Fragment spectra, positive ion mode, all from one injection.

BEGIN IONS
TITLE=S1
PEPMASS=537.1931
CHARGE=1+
280.091 999 C8H20NNaO6P+
104.107 117 C5H14NO+
221.018 82
537.188 22 C16H40N2NaO12P2+ precursor
END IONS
Ion formula C16H40N2NaO12P2+; adduct and structure open. Likely class: Glycerophospholipids. tR 376 s.

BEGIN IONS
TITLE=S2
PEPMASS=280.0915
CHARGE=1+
221.022 999
104.107 920 C5H14NO+ choline
86.098 326 C5H12N+ loss of C3H8NaO6P
71.075 32
60.084 29
146.989 21
END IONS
C8H20NO6P, seen as [M+Na]+. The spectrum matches Glycero-3-phosphocholine, C[N+](C)(C)CCOP(=O)([O-])OCC(O)CO (MSI level 2). A positional isomer or stereoisomer could give the same spectrum. Possibly an in-source product of S1. tR 376 s.

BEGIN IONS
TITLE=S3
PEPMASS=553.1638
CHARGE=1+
296.069 999
104.106 255 C5H14NO+
236.994 118
END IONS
Ion formula C16H40KN2O12P2+; adduct and structure open. Another ion of the same compound would help confirm this. tR 376 s.

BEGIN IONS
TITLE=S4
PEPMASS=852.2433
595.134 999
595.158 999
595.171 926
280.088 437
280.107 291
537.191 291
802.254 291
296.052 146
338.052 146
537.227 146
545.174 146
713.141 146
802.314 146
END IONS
No annotation. tR 376 s.

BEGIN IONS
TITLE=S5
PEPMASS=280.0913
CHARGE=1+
104.107 999 C5H14NO+ choline
221.025 869
86.099 270
60.082 37 C3H10N+ protonated trimethylamine
71.075 26
END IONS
Neutral formula C8H20NO6P ([M+Na]+); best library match Glycero-3-phosphocholine, SMILES O(CC[N+](C)(C)C)P(=O)([O-])OCC(O)CO. No standard was run, so an isomer is possible. Co-elutes with S1, which gives this ion as a fragment: possibly formed in the source. tR 377 s.

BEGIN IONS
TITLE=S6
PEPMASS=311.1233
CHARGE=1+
136.076 999 C8H10NO+ loss of C6H9NO5
165.050 515 C4H9N2O5+ loss of C10H10O
84.042 289
123.036 289
86.099 217
104.109 217
119.046 217 C3H7N2O3+ loss of C11H12O3
147.043 217 C9H7O2+ loss of C5H12N2O4
221.008 217
95.048 145 C6H7O+
123.044 145 C7H7O2+ loss of C7H12N2O4
165.075 145
182.080 145 C9H12NO3+ loss of C5H7NO3
202.087 145 C12H12NO2+ loss of C2H7NO4
END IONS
Level 3: C14H18N2O6 | [M+H]+ | Glutamyltyrosine or isomer | c1cc(O)ccc1CC(NC(=O)CCC(N)C(=O)O)C(=O)O. tR 377 s.

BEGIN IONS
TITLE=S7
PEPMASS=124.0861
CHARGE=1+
83.059 999 C4H7N2+ loss of C2H3N
42.034 666 C2H4N+ loss of C4H6N2
56.052 333
81.046 333 C4H5N2+ loss of C2H5N
82.051 333
124.083 333
END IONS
Ion formula C6H10N3+; adduct and structure open. Possibly formed in the source. tR 378 s.

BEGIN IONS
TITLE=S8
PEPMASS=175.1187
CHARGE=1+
70.066 999 C4H8N+ loss of C2H7N3O2
116.074 110
60.054 73
96.064 73
130.102 73
43.053 37
71.044 37
83.057 37
97.073 37
116.063 37
124.088 37
130.062 37
END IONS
Likely formula C6H14N4O2 ([M+H]+, ion C6H15N4O2+). tR 381 s.
Possible structures for C6H14N4O2 [M+H]+ (probability): Arginine, NC(N)=NCCCC(N)C(=O)O (0.39); none of these (0.61)

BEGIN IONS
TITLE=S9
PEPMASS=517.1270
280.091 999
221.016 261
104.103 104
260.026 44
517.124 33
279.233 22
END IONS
No annotation. tR 382 s.

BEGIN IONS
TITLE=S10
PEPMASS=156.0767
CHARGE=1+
110.072 999 C5H8N3+ histidine immonium
83.059 642 C4H7N2+ (piece *Cc1cnc[nH]1)
93.045 481 C5H5N2+ loss of CH5NO2
82.052 181
56.049 161 C3H6N+ loss of C3H4N2O2
95.061 124 C5H7N2+ loss of CH3NO2
81.043 115
68.049 43 C4H6N+ loss of C2H4N2O2
66.035 29
END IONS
Putatively histidine (C6H9N3O2, [M+H]+): NC(Cc1cnc[nH]1)C(=O)O. tR 385 s.

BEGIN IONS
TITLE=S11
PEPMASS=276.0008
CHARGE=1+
72.082 999 C4H10N+
84.082 999 C5H10N+ loss of H3KNaO6P
86.002 500
86.058 500
214.937 500
END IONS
Ion formula C5H13KNNaO6P+; adduct and structure open. Another ion of the same compound would help confirm this. tR 386 s.

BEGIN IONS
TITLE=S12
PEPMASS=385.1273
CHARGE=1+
134.029 999
136.059 539
88.019 87
70.066 44 C4H8N+
181.097 44 C9H13N2O2+
186.005 44
250.065 44 C11H12N3O2S+ loss of C3H9N3O3
368.223 44
END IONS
Best structure, with high confidence: S-adenosylhomocysteine, Nc1ncnc2c1ncn2C1OC(CSCCC(N)C(=O)O)C(O)C1O (C14H20N6O5S, [M+H]+). tR 387 s.
Possible structures for C14H20N6O5S [M+H]+ (probability): S-adenosylhomocysteine, Nc1ncnc2c1ncn2C1OC(CSCCC(N)C(=O)O)C(O)C1O (0.90); none of these (0.10)

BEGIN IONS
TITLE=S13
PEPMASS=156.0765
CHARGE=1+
110.070 999 C5H8N3+ histidine immonium
83.061 679 C4H7N2+ (piece *Cc1cnc[nH]1)
93.044 483 C5H5N2+ loss of CH5NO2
82.053 257
56.049 137 C3H6N+ loss of C3H4N2O2
81.042 115
95.061 93 C5H7N2+ loss of CH3NO2
68.048 48 C4H6N+ loss of C2H4N2O2
66.032 37 C4H4N+ loss of C2H6N2O2
END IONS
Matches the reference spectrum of histidine. Formula C6H9N3O2, ion [M+H]+, structure NC(Cc1cnc[nH]1)C(=O)O. tR 394 s.

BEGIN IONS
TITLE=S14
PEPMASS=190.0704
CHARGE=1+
84.043 999 C4H6NO+ loss of C3H6O4
130.048 164
102.051 92
56.051 50
43.018 48 C2H3O+ loss of C5H9NO4
41.039 29 C3H5+ loss of C4H7NO5
END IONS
[M+H]+ of N-acetyl-dl-glutamic acid (C7H11NO5); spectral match. CC(=O)NC(CCC(=O)O)C(=O)O. tR 394 s.

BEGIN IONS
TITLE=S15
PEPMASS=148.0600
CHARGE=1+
84.044 999 C4H6NO+ loss of CH2O2 + H2O
56.052 282
41.041 136
85.029 27 C4H5O2+ loss of CH5NO2
END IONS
glutamic acid, C5H9NO4, [M+H]+, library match (level 2). SMILES NC(CCC(=O)O)C(=O)O. tR 399 s.

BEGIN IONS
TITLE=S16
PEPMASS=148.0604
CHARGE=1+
84.043 999 C4H6NO+ loss of CH2O2 + H2O
56.050 269 C3H6N+ loss of C2H4O4
41.039 123 C3H5+ loss of C2H5NO4
END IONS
[M+H]+ of glutamic acid (C5H9NO4); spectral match. NC(CCC(=O)O)C(=O)O. tR 401 s.

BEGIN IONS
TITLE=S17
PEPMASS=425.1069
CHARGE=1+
162.955 999
242.042 283
86.095 282 C5H12N+
366.040 184
71.072 31
222.022 31
END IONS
Ion formula C13H27KN2O9P+; adduct and structure open. Another ion of the same compound would help confirm this. tR 404 s.

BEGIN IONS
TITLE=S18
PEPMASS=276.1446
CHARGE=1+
85.028 999 C4H5O2+ loss of C8H17NO4
60.053 160
115.033 160
115.039 160 C5H7O3+ loss of C7H15NO3
175.108 160
199.065 160
70.060 80
74.067 80
84.045 80 C4H6NO+ loss of C8H16O5
87.047 80
125.027 80
161.034 80
175.126 80
END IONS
Ion formula C12H22NO6+; adduct and structure open. tR 405 s.

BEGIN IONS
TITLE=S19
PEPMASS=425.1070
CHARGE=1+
162.956 999 C2H5KO4P+
242.042 799
86.095 587
425.104 191 C13H27KN2O9P+ precursor
222.039 144
366.031 144 C10H18KNO9P+ loss of C3H9N
70.064 48
END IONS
Ion formula C13H27KN2O9P+; adduct and structure open. Another ion of the same compound would help confirm this. tR 411 s.

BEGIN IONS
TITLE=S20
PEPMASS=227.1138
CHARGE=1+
110.070 999 C5H8N3+ histidine immonium
156.076 174 C6H10N3O2+ loss of C3H5NO
95.061 143 C5H7N2+ loss of C4H8N2O3
122.075 143
83.059 93 C4H7N2+ (piece *Cc1cnc[nH]1)
93.050 62
164.080 57
164.087 46
146.077 34
72.043 23
152.080 23
181.122 23
END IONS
[M+H]+, C9H14N4O3, NCCC(O)=NC(Cc1cnc[nH]1)C(=O)O, Carnosine [level 2] Isomers are not excluded. tR 413 s.

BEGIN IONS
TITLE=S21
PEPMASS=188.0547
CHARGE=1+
72.082 999 C4H10N+ loss of C3O5
100.075 422 C5H10NO+ loss of C2O4
84.082 214
58.061 161
72.042 161
112.116 161
114.090 161
142.054 161
60.046 107
171.147 107
70.064 54
85.028 54 C4H5O2+ loss of C3H5NO3
96.046 54 C5H6NO+ loss of C2H4O4
114.060 54
END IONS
Ion formula C7H10NO5+; adduct and structure open. tR 425 s.

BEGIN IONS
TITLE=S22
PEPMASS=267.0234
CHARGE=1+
120.969 999 C2H2O4P+ loss of C4H11NaO4
119.008 656
102.958 164 C2O3P+ loss of C4H13NaO5
187.051 164
END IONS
Ion formula C6H13NaO8P+; adduct and structure open. Another ion of the same compound would help confirm this. tR 430 s.

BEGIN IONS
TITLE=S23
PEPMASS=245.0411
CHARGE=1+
97.029 999 C5H5O2+ loss of CH9O6P
70.069 327
41.041 54
69.031 54
END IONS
Ion formula C6H14O8P+; adduct and structure open. tR 433 s.
Possible structures for C6H13O8P [M+H]+ (probability): COC1OC(COP(=O)(O)O)C(O)C1O (0.46); COC1C(COP(=O)(O)O)OC(O)C1O (0.06); none of these (0.48)

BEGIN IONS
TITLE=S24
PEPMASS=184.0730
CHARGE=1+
86.096 999 C5H12N+ loss of H3PO4
125.000 982 C2H6O4P+ loss of C3H9N
98.985 630 H4O4P+ loss of C5H11N
71.073 399
45.032 187 C2H5O+ loss of C3H10NO3P
60.078 137
104.105 90
80.975 78 H2O3P+ loss of C5H13NO
166.064 52 C5H13NO3P+ loss of H2O
56.049 44 C3H6N+ loss of C2H9O4P
58.063 37
184.075 34 C5H15NO4P+ precursor
END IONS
Ion formula C5H15NO4P+; adduct and structure open. tR 436 s.

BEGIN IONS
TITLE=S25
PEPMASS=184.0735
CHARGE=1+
124.999 999 C2H6O4P+ loss of C3H9N
86.096 972 C5H12N+ loss of H3PO4
98.983 725 H4O4P+ loss of C5H11N
71.072 303
60.082 153 C3H10N+ loss of C2H5O4P
45.033 152 C2H5O+ loss of C3H10NO3P
80.972 71 H2O3P+ loss of C5H13NO
104.104 69
56.050 57 C3H6N+ loss of C2H9O4P
166.060 44
184.071 40
70.067 24
58.063 21
END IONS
Ion formula C5H15NO4P+; adduct and structure open. tR 438 s.

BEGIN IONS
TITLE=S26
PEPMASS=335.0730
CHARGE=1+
98.984 999 H4O4P+
81.033 153 C5H5O+
109.027 151 C6H5O2+
173.022 104 C3H10O6P+ loss of C6H10O5
123.052 88
127.038 87 C6H7O3+
163.062 68
80.975 43 H2O3P+
261.035 41 C6H14O9P+ loss of C3H6O2
163.052 36
75.044 33
145.044 28
END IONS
Likely formula C9H19O11P ([M+H]+, ion C9H20O11P+). tR 439 s.
Possible structures for C9H19O11P [M+H]+ (probability): Glycerylphosphoinositol, O=P(O)(OCC(O)CO)OC1C(O)C(O)C(O)C(O)C1O (0.39); O=P(O)(OCC(O)CO)OC1OC(CO)C(O)C(O)C1O (0.04); O=P(O)(OC(CO)CO)OC1C(O)C(O)C(O)C(O)C1O (in silico) (0.03); none of these (0.54)

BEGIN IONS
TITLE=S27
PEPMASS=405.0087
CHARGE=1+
97.028 999 C5H5O2+
176.992 27
69.032 22
84.084 22
113.028 22
129.096 22
147.115 22
199.065 22
258.151 22
END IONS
Uridine 5'-diphosphate, O=c1ccn(C2OC(COP(=O)(O)OP(=O)(O)O)C(O)C2O)c(=O)[nH]1 or a close isomer (C9H14N2O12P2, [M+H]+). tR 441 s.

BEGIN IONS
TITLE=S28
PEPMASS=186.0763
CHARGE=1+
96.044 999 C5H6NO+ loss of C3H6O3
138.055 526 C7H8NO2+ loss of CH4O2
98.061 465 C5H8NO+ loss of C3H4O3
69.032 409 C4H5O+ loss of C4H7NO3
81.033 335 C5H5O+ loss of C3H7NO3
144.061 329
80.048 305 C5H6N+ loss of C3H6O4
84.042 273
68.049 261 C4H6N+ loss of C4H6O4
97.030 259
43.019 245 C2H3O+ loss of C6H9NO3
70.065 215 C4H8N+ loss of C4H4O4
53.038 206 C4H5+ loss of C4H7NO4
126.050 205
END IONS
Ion formula C8H12NO4+; adduct and structure open. tR 442 s.

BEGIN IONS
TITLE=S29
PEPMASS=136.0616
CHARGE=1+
119.035 999 C5H3N4+ loss of NH3
92.023 500 C4H2N3+ loss of CH4N2
94.034 500
END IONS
Ion formula C5H6N5+; adduct and structure open. Possibly formed in the source. tR 445 s.

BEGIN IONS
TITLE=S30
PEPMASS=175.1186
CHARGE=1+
70.065 999 C4H8N+ loss of C2H7N3O2
60.059 122
100.992 91
72.082 61 C4H10N+ loss of C2H5N3O2
84.082 61
116.068 61
130.099 61
43.030 30
71.047 30
72.087 30
98.060 30
END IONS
C6H14N4O2, seen as [M+H]+. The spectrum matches Arginine, N=C(N)NCCCC(N)C(=O)O (MSI level 2). Regioisomers cannot be ruled out by MS2. tR 448 s.

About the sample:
Species: Homo sapiens
MS platform: ABI Sciex 6600 TripleTOF
Study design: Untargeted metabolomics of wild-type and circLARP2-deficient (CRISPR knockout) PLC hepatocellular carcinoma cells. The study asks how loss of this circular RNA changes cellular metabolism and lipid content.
Genotype: circLARP2 knockout
Strain: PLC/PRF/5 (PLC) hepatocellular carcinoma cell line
Material: Cultured cells
This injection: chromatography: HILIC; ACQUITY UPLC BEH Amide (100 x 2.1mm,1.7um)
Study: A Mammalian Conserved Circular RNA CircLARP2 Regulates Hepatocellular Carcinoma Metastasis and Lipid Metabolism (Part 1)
